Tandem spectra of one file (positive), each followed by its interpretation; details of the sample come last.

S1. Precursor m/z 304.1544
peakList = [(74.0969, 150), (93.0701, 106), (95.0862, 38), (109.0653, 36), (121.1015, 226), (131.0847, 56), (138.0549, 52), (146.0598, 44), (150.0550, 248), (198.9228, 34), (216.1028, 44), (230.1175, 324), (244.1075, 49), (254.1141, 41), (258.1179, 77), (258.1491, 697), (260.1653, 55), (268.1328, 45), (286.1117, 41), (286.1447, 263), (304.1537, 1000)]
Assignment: C17H22NO4+; most likely C17H21NO4 as [M+H]+. No structure assigned. Retention 2.5 min.
Annotated peaks: 74.0969 C4H12N+; 93.0701 C7H9+; 95.0862 C7H11+; 109.0653 C7H9O+; 121.1015 C9H13+; 138.0549 C7H8NO2+; 146.0598 C9H8NO+; 150.0550 C8H8NO2+; 216.1028 C13H14NO2+ loss of C4H8O2; 230.1175 C14H16NO2+ loss of C3H6O2; 258.1491 C16H20NO2+ loss of CH2O2; 260.1653 C16H22NO2+ loss of CO2; 286.1447 C17H20NO3+ loss of H2O; 304.1537 C17H22NO4+ precursor

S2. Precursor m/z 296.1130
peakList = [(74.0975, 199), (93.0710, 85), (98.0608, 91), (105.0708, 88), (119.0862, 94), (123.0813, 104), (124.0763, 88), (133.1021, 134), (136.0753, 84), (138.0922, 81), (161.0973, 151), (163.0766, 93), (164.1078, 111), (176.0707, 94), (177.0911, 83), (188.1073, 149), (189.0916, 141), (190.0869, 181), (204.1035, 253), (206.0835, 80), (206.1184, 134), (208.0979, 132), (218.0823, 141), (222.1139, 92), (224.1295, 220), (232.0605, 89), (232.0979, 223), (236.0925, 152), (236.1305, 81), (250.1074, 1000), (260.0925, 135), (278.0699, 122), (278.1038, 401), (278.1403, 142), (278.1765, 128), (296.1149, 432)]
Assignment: The ion is C14H18NO6+. Retention 2.6 min.
Annotated peaks: 74.0975 C4H12N+; 93.0710 C7H9+; 98.0608 C5H8NO+; 105.0708 C8H9+; 119.0862 C9H11+; 123.0813 C8H11O+; 124.0763 C7H10NO+; 133.1021 C10H13+; 136.0753 C8H10NO+; 138.0922 C8H12NO+; 161.0973 C11H13O+; 163.0766 C10H11O2+; 164.1078 C10H14NO+; 176.0707 C10H10NO2+; 177.0911 C11H13O2+; 188.1073 C12H14NO+; 189.0916 C12H13O2+; 190.0869 C11H12NO2+; 204.1035 C12H14NO2+ loss of C2H4O4; 206.1184 C12H16NO2+ loss of C2H2O4; 208.0979 C11H14NO3+ loss of C3H4O3; 218.0823 C12H12NO3+ loss of C2H6O3; 222.1139 C12H16NO3+ loss of C2H2O3; 224.1295 C12H18NO3+ loss of C2O3; 232.0605 C12H10NO4+ loss of C2H8O2; 232.0979 C13H14NO3+ loss of CH2O2 + H2O; 236.0925 C12H14NO4+ loss of C2H4O2; 250.1074 C13H16NO4+ loss of CH2O2; 260.0925 C14H14NO4+ loss of 2 H2O; 278.1038 C14H16NO5+ loss of H2O; 296.1149 C14H18NO6+ precursor

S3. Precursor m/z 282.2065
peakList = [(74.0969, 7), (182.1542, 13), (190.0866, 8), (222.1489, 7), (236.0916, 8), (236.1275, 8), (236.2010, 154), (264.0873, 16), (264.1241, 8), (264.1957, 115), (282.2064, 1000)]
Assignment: The ion is C16H28NO3+. Retention 2.6 min.
Annotated peaks: 74.0969 C4H12N+; 182.1542 C11H20NO+; 222.1489 C13H20NO2+ loss of C3H8O; 236.2010 C15H26NO+ loss of CH2O2; 282.2064 C16H28NO3+ precursor

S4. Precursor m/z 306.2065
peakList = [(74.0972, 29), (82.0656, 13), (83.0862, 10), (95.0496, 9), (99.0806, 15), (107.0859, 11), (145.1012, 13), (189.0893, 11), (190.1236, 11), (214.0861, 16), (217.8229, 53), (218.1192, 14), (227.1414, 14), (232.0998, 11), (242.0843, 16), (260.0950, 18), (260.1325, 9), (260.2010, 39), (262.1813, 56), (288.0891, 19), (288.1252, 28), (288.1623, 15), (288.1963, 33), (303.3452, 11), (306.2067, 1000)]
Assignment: The ion is C18H28NO3+. Retention 2.6 min.
Annotated peaks: 74.0972 C4H12N+; 82.0656 C5H8N+; 83.0862 C6H11+; 95.0496 C6H7O+; 99.0806 C6H11O+; 107.0859 C8H11+; 145.1012 C11H13+; 190.1236 C12H16NO+; 218.1192 C13H16NO2+ loss of C5H12O; 260.2010 C17H26NO+ loss of CH2O2; 262.1813 C16H24NO2+ loss of C2H4O; 288.1963 C18H26NO2+ loss of H2O; 306.2067 C18H28NO3+ precursor

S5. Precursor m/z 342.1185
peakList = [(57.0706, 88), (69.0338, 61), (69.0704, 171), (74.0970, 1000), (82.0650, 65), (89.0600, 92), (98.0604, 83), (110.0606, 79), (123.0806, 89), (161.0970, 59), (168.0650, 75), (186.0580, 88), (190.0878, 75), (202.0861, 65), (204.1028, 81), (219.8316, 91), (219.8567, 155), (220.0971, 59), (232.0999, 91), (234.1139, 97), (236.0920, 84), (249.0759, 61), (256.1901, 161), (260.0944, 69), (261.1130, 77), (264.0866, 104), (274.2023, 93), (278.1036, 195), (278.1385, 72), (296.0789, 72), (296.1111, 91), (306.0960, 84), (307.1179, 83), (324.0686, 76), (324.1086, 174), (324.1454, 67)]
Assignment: The ion is C15H20NO8+. Retention 2.7 min.
Annotated peaks: 57.0706 C4H9+; 69.0338 C4H5O+; 69.0704 C5H9+; 74.0970 C4H12N+; 82.0650 C5H8N+; 89.0600 C4H9O2+; 98.0604 C5H8NO+; 110.0606 C6H8NO+; 123.0806 C8H11O+; 161.0970 C11H13O+; 190.0878 C11H12NO2+; 202.0861 C12H12NO2+; 204.1028 C12H14NO2+; 220.0971 C12H14NO3+; 234.1139 C13H16NO3+; 236.0920 C12H14NO4+; 249.0759 C13H13O5+ loss of C2H7NO3; 264.0866 C13H14NO5+ loss of C2H6O3; 278.1036 C14H16NO5+ loss of CH2O2 + H2O; 324.1086 C15H18NO7+ loss of H2O

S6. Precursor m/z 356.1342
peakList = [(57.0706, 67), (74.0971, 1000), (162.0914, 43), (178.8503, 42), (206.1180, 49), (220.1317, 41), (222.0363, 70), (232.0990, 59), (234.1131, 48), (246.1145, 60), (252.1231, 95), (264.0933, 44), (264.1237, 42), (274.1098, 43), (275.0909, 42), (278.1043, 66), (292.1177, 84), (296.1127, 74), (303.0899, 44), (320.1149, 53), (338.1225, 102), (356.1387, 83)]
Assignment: The ion is C16H22NO8+. Retention 2.7 min.
Annotated peaks: 57.0706 C4H9+; 74.0971 C4H12N+; 162.0914 C10H12NO+; 206.1180 C12H16NO2+; 234.1131 C13H16NO3+; 252.1231 C13H18NO4+; 264.1237 C14H18NO4+ loss of C2H4O4; 320.1149 C16H18NO6+ loss of 2 H2O; 356.1387 C16H22NO8+ precursor

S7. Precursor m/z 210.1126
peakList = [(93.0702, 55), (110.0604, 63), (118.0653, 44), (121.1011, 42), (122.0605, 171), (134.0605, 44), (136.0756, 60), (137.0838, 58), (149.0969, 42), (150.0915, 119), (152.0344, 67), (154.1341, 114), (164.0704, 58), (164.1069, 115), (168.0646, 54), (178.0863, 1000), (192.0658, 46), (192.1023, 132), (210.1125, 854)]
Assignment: C11H16NO3+; most likely C11H15NO3 as [M+H]+. No structure assigned. Retention 2.8 min.
Annotated peaks: 93.0702 C7H9+; 110.0604 C6H8NO+; 118.0653 C8H8N+ loss of C3H8O3; 121.1011 C9H13+ loss of C2H3NO3; 122.0605 C7H8NO+ loss of C4H8O2; 134.0605 C8H8NO+ loss of C3H8O2; 136.0756 C8H10NO+ loss of C3H6O2; 149.0969 C10H13O+ loss of CH3NO2; 150.0915 C9H12NO+ loss of C2H4O2; 152.0344 C7H6NO3+ loss of C4H10; 164.0704 C9H10NO2+ loss of C2H6O; 164.1069 C10H14NO+ loss of CH2O2; 178.0863 C10H12NO2+ loss of CH4O; 192.1023 C11H14NO2+ loss of H2O; 210.1125 C11H16NO3+ precursor

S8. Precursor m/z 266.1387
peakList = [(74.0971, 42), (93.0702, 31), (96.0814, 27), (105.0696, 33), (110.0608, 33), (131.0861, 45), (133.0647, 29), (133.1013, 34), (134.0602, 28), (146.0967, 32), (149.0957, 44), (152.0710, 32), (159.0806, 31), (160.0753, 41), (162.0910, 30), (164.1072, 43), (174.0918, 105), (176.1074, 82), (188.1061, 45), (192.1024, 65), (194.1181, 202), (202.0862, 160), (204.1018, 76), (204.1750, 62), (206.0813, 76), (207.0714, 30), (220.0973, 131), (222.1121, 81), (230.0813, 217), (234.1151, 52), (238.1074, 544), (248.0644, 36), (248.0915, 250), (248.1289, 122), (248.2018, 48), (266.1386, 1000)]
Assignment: The ion is C14H20NO4+. Retention 2.8 min.
Annotated peaks: 74.0971 C4H12N+; 93.0702 C7H9+; 96.0814 C6H10N+; 105.0696 C8H9+; 110.0608 C6H8NO+; 131.0861 C10H11+; 133.0647 C9H9O+; 133.1013 C10H13+; 134.0602 C8H8NO+; 146.0967 C10H12N+; 149.0957 C10H13O+; 152.0710 C8H10NO2+; 159.0806 C11H11O+; 160.0753 C10H10NO+; 162.0910 C10H12NO+; 164.1072 C10H14NO+; 174.0918 C11H12NO+ loss of C3H8O3; 176.1074 C11H14NO+ loss of C3H6O3; 192.1024 C11H14NO2+ loss of C3H6O2; 194.1181 C11H16NO2+ loss of C3H4O2; 202.0862 C12H12NO2+ loss of C2H8O2; 204.1018 C12H14NO2+ loss of C2H6O2; 206.0813 C11H12NO3+ loss of C3H8O; 220.0973 C12H14NO3+ loss of C2H6O; 238.1074 C12H16NO4+ loss of C2H4; 248.1289 C14H18NO3+ loss of H2O; 266.1386 C14H20NO4+ precursor

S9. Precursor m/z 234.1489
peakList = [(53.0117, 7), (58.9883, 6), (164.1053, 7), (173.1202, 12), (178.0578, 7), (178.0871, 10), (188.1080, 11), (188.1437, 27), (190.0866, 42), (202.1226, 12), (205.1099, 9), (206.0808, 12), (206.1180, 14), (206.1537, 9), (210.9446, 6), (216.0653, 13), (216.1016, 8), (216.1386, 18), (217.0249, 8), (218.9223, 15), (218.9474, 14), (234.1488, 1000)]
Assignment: The ion is C14H20NO2+. Retention 2.8 min.
Annotated peaks: 173.1202 C12H15N+•; 178.0871 C10H12NO2+ loss of C4H8; 188.1080 C12H14NO+ loss of C2H6O; 188.1437 C13H18N+ loss of CH2O2; 190.0866 C11H12NO2+ loss of C3H8; 202.1226 C13H16NO+ loss of CH4O; 205.1099 C12H15NO2+•; 206.1180 C12H16NO2+ loss of C2H4; 206.1537 C13H20NO+ loss of CO; 216.1386 C14H18NO+ loss of H2O; 234.1488 C14H20NO2+ precursor

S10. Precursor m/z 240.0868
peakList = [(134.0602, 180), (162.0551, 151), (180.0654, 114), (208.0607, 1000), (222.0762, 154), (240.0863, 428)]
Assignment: C11H14NO5+; most likely C11H13NO5 as [M+H]+. No structure assigned. Retention 2.9 min.
Annotated peaks: 134.0602 C8H8NO+; 162.0551 C9H8NO2+ loss of C2H6O3; 180.0654 C9H10NO3+ loss of C2H4O2; 208.0607 C10H10NO4+ loss of CH4O; 222.0762 C11H12NO4+ loss of H2O; 240.0863 C11H14NO5+ precursor

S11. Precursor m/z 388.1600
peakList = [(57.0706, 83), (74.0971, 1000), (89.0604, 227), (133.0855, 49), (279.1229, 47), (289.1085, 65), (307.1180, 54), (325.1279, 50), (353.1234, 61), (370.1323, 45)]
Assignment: The ion is C17H26NO9+. Retention 3.0 min.
Annotated peaks: 57.0706 C4H9+; 89.0604 C4H9O2+; 133.0855 C6H13O3+; 279.1229 C15H19O5+; 289.1085 C16H17O5+ loss of CH9NO4; 307.1180 C16H19O6+ loss of CH7NO3; 353.1234 C17H21O8+ loss of H2O + NH3

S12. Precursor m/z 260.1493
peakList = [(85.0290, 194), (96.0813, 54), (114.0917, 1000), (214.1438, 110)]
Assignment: C12H22NO5+; most likely C12H21NO5 as [M+H]+. No structure assigned. Retention 3.0 min.
Ranked candidates for C12H21NO5 [M+H]+: 6-(5-carboxypentylamino)-6-oxohexanoic acid, O=C(O)CCCCCNC(=O)CCCCC(=O)O (0.46); 6-(6-aminohexanoyloxy)-6-oxohexanoic acid, NCCCCCC(=O)OC(=O)CCCCC(=O)O (0.07); not listed (0.47)
Annotated peaks: 85.0290 C4H5O2+; 96.0813 C6H10N+; 114.0917 C6H12NO+; 214.1438 C11H20NO3+ loss of CH2O2

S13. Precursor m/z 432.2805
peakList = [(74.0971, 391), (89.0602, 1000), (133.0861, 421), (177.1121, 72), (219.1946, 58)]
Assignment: The ion is C18H42NO10+. Likely class: Organooxygen compounds. Retention 3.1 min.
Annotated peaks: 89.0602 C4H9O2+; 133.0861 C6H13O3+; 177.1121 C8H17O4+

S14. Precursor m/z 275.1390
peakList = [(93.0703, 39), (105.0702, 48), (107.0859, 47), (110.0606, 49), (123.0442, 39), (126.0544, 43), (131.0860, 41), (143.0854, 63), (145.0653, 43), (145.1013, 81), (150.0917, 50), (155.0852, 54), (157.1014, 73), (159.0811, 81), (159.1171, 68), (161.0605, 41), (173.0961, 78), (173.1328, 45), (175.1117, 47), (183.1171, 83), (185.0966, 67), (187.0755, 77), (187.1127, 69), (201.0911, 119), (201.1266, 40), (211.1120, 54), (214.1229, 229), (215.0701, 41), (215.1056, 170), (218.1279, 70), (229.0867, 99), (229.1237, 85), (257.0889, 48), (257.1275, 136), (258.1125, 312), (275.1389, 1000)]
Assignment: The ion is C15H19N2O3+. Retention 3.1 min.
Annotated peaks: 93.0703 C7H9+; 105.0702 C8H9+; 107.0859 C8H11+; 110.0606 C6H8NO+; 123.0442 C7H7O2+; 126.0544 C6H8NO2+; 131.0860 C10H11+; 143.0854 C11H11+; 145.0653 C10H9O+; 145.1013 C11H13+; 150.0917 C9H12NO+; 155.0852 C12H11+; 157.1014 C12H13+; 159.0811 C11H11O+; 159.1171 C12H15+; 161.0605 C10H9O2+; 173.0961 C12H13O+; 173.1328 C13H17+; 175.1117 C12H15O+; 183.1171 C14H15+ loss of CH4N2O3; 185.0966 C13H13O+ loss of C2H6N2O2; 187.0755 C12H11O2+ loss of C3H8N2O; 187.1127 C13H15O+ loss of C2H4N2O2; 201.0911 C13H13O2+ loss of C2H6N2O; 214.1229 C14H16NO+ loss of CH3NO2; 215.0701 C13H11O3+ loss of C2H8N2; 229.0867 C14H13O3+ loss of CH6N2; 258.1125 C15H16NO3+ loss of NH3; 275.1389 C15H19N2O3+ precursor

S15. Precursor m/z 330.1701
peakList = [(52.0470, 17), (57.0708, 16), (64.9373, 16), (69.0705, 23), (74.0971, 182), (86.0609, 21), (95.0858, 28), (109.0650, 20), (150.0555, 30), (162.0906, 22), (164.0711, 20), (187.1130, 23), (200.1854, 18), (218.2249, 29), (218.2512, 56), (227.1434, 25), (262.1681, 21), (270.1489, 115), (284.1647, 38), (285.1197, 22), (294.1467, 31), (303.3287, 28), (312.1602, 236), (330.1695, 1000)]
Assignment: The ion is C19H24NO4+. Retention 3.1 min.
Annotated peaks: 57.0708 C4H9+; 69.0705 C5H9+; 74.0971 C4H12N+; 86.0609 C4H8NO+; 95.0858 C7H11+; 109.0650 C7H9O+; 150.0555 C8H8NO2+; 164.0711 C9H10NO2+; 187.1130 C13H15O+; 227.1434 C16H19O+; 270.1489 C17H20NO2+ loss of C2H4O2; 284.1647 C18H22NO2+ loss of CH2O2; 312.1602 C19H22NO3+ loss of H2O; 330.1695 C19H24NO4+ precursor

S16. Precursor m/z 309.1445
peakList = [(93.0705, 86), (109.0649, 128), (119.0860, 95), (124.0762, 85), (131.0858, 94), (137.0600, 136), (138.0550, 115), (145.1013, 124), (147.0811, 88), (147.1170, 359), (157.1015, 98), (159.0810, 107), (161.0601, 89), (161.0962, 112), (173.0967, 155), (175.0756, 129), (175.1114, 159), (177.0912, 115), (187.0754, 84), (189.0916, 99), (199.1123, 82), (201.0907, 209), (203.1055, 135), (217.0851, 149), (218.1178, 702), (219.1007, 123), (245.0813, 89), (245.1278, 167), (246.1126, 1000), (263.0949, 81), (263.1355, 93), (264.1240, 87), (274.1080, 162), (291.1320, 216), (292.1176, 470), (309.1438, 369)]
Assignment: The ion is C15H21N2O5+. Retention 3.1 min.
Annotated peaks: 93.0705 C7H9+; 109.0649 C7H9O+; 119.0860 C9H11+; 124.0762 C7H10NO+; 131.0858 C10H11+; 137.0600 C8H9O2+; 138.0550 C7H8NO2+; 145.1013 C11H13+; 147.0811 C10H11O+; 147.1170 C11H15+; 157.1015 C12H13+; 159.0810 C11H11O+; 161.0601 C10H9O2+; 161.0962 C11H13O+; 173.0967 C12H13O+; 175.0756 C11H11O2+; 175.1114 C12H15O+; 177.0912 C11H13O2+; 187.0754 C12H11O2+; 189.0916 C12H13O2+; 199.1123 C14H15O+; 218.1178 C13H16NO2+ loss of C2H5NO3; 245.0813 C14H13O4+ loss of CH8N2O; 246.1126 C14H16NO3+ loss of CH5NO2; 264.1240 C14H18NO4+ loss of CH3NO; 274.1080 C15H16NO4+ loss of H2O + NH3; 309.1438 C15H21N2O5+ precursor

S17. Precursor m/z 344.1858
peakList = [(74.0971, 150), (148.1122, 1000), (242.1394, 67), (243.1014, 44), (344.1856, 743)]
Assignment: The ion is C20H26NO4+. Retention 3.1 min.
Annotated peaks: 74.0971 C4H12N+; 148.1122 C10H14N+; 242.1394 C12H20NO4+; 344.1856 C20H26NO4+ precursor

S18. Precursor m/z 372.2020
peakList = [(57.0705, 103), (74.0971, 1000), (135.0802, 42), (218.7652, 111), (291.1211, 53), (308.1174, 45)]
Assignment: The ion is C18H30NO7+. This ion alone may not settle the call. Retention 3.1 min.
Annotated peaks: 57.0705 C4H9+; 74.0971 C4H12N+; 135.0802 C9H11O+

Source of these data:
Source given for the study: environmental samples
Mass spectrometer: Q Exactive HF
Study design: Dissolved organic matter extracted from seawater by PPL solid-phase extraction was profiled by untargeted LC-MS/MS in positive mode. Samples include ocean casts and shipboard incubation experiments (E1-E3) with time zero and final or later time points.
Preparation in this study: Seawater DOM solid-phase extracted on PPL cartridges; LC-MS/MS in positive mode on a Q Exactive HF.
Setting: incubation experiment E2
Method: LC-MS/MS positive mode, Q Exactive HF
Material: seawater dissolved organic matter
Extract: PPL solid-phase extraction
Dataset: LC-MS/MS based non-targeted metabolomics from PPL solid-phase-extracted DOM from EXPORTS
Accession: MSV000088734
